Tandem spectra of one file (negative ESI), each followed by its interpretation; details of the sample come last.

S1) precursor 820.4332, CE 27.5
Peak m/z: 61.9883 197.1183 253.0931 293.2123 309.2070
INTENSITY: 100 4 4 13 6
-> Unknown.

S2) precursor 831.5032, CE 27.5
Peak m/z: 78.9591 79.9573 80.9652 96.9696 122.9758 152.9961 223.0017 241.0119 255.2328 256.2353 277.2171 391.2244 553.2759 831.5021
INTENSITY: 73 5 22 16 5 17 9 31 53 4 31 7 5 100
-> phosphatidylinositol; PI 16:0_18:3; C43H77O13P; [M-H]-.
Peaks:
- 831.5021 C43H76O13P- precursor
- 277.2171 C18H29O2-
- 255.2328 C16H31O2-
- 241.0119 C6H10O8P-
- 223.0017 C6H8O7P-
- 152.9961 C3H6O5P-
- 96.9696 H2O4P-
- 78.9591 O3P-

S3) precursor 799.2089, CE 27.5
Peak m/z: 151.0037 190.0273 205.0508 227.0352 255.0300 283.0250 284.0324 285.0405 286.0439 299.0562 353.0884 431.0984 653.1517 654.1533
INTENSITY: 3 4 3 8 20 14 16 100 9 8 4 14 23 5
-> Likely formula C38H40O19 ([M-H]-, ion C38H39O19-). Likely class: Flavonoids.
Peaks:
- 653.1517 C32H29O15-
- 431.0984 C21H19O10-
- 299.0562 C16H11O6-
- 285.0405 C15H9O6-
- 284.0324 C15H8O6-•
- 227.0352 C13H7O4-

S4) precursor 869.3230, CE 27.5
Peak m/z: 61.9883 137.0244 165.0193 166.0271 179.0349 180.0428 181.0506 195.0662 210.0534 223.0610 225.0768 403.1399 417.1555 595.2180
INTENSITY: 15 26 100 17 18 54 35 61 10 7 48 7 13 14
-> Composition C44H53O18-; not identified further.
Peaks:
- 417.1555 C22H25O8-
- 403.1399 C21H23O8-
- 225.0768 C11H13O5-
- 223.0610 C11H11O5-
- 195.0662 C10H11O4-
- 181.0506 C9H9O4-
- 180.0428 C9H8O4-•
- 179.0349 C9H7O4-
- 166.0271 C8H6O4-•
- 165.0193 C8H5O4-
- 137.0244 C7H5O3-

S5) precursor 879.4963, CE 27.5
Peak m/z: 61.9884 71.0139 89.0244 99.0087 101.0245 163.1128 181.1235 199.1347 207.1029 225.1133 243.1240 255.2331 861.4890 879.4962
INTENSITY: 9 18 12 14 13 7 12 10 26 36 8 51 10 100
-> Composition C43H75O18-; not identified further.
Peaks:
- 879.4962 C43H75O18- precursor
- 861.4890 C43H73O17-
- 255.2331 C16H31O2-
- 243.1240 C12H19O5-
- 225.1133 C12H17O4-
- 207.1029 C12H15O3-
- 199.1347 C11H19O3-
- 181.1235 C11H17O2-
- 163.1128 C11H15O-
- 101.0245 C4H5O3-
- 99.0087 C4H3O3-
- 89.0244 C3H5O3-
- 71.0139 C3H3O2-

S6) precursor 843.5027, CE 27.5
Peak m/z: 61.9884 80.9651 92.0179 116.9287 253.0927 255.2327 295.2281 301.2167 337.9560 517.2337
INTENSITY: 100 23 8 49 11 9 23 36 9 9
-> Unassigned.

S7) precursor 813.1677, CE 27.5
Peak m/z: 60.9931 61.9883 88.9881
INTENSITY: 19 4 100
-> Unknown.

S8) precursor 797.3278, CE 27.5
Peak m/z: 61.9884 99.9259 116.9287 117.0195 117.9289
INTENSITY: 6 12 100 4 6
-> Not annotated.

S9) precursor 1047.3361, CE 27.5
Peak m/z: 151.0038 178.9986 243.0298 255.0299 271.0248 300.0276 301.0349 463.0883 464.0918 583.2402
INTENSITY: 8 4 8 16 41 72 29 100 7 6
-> Not annotated.

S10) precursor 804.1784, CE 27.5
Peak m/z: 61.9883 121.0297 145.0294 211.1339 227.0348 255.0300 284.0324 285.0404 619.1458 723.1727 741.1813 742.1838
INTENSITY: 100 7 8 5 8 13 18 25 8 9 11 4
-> Unknown.

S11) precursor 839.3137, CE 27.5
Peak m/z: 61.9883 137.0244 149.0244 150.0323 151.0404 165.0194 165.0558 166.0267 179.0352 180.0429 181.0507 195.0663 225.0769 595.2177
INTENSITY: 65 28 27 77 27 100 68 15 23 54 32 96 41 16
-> Composition C43H51O17-; not identified further. Likely class: Furanoid lignans.
Peaks:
- 225.0769 C11H13O5-
- 195.0663 C10H11O4-
- 181.0507 C9H9O4-
- 180.0429 C9H8O4-•
- 179.0352 C9H7O4-
- 166.0267 C8H6O4-•
- 165.0558 C9H9O3-
- 165.0194 C8H5O4-
- 151.0404 C8H7O3-
- 150.0323 C8H6O3-•
- 149.0244 C8H5O3-
- 137.0244 C7H5O3-

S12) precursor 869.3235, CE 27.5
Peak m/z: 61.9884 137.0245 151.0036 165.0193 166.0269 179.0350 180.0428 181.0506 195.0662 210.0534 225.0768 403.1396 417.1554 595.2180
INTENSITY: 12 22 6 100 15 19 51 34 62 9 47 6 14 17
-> Composition C44H53O18-; not identified further.
Peaks:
- 417.1554 C22H25O8-
- 225.0768 C11H13O5-
- 195.0662 C10H11O4-
- 181.0506 C9H9O4-
- 180.0428 C9H8O4-•
- 179.0350 C9H7O4-
- 166.0269 C8H6O4-•
- 165.0193 C8H5O4-
- 137.0245 C7H5O3-

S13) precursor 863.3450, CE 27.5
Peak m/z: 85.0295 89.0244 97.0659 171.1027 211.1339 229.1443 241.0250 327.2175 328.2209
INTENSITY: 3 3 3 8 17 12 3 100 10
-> Unknown.

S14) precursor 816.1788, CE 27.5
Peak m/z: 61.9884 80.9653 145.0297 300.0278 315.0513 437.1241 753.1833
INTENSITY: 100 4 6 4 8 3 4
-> Unassigned.

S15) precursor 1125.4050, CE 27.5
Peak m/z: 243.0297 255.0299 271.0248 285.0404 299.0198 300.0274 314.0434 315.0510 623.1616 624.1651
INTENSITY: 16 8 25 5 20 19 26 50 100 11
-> Not annotated.

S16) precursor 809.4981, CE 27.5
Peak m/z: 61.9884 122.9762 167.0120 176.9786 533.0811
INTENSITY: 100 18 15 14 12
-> Unassigned.

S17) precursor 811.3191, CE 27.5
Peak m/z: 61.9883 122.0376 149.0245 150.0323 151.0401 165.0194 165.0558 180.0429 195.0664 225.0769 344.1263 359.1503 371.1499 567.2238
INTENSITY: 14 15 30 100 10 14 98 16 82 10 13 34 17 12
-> Composition C42H51O16-; not identified further.
Peaks:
- 567.2238 C31H35O10-
- 371.1499 C21H23O6-
- 359.1503 C20H23O6-
- 225.0769 C11H13O5-
- 195.0664 C10H11O4-
- 180.0429 C9H8O4-•
- 165.0558 C9H9O3-
- 165.0194 C8H5O4-
- 151.0401 C8H7O3-
- 150.0323 C8H6O3-•
- 149.0245 C8H5O3-
- 122.0376 C7H6O2-•

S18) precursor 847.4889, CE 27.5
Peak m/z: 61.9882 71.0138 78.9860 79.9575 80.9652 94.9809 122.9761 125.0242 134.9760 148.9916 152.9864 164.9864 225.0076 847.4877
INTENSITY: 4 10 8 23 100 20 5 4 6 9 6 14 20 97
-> Not annotated.

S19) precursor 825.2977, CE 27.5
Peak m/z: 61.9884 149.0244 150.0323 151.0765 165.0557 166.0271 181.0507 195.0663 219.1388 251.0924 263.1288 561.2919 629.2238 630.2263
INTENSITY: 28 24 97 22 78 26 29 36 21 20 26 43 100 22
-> Composition C42H49O17-; not identified further.
Peaks:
- 629.2238 C32H37O13-
- 263.1288 C15H19O4-
- 251.0924 C13H15O5-
- 219.1388 C14H19O2-
- 195.0663 C10H11O4-
- 181.0507 C9H9O4-
- 166.0271 C8H6O4-•
- 165.0557 C9H9O3-
- 151.0765 C9H11O2-
- 150.0323 C8H6O3-•
- 149.0244 C8H5O3-

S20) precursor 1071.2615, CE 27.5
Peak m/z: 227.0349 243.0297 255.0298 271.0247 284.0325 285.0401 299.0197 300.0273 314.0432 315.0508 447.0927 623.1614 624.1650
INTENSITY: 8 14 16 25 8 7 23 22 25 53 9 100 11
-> Unassigned.

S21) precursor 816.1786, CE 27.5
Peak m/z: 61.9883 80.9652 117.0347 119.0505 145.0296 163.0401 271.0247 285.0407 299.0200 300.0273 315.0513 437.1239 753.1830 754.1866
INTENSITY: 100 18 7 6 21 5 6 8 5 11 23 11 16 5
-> Unknown.

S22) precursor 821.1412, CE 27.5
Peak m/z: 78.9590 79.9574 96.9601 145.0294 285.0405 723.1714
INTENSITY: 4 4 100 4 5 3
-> Not annotated.

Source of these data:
Study organism: Laurus nobilis
Mass spectrometer: Q Exactive
Dataset: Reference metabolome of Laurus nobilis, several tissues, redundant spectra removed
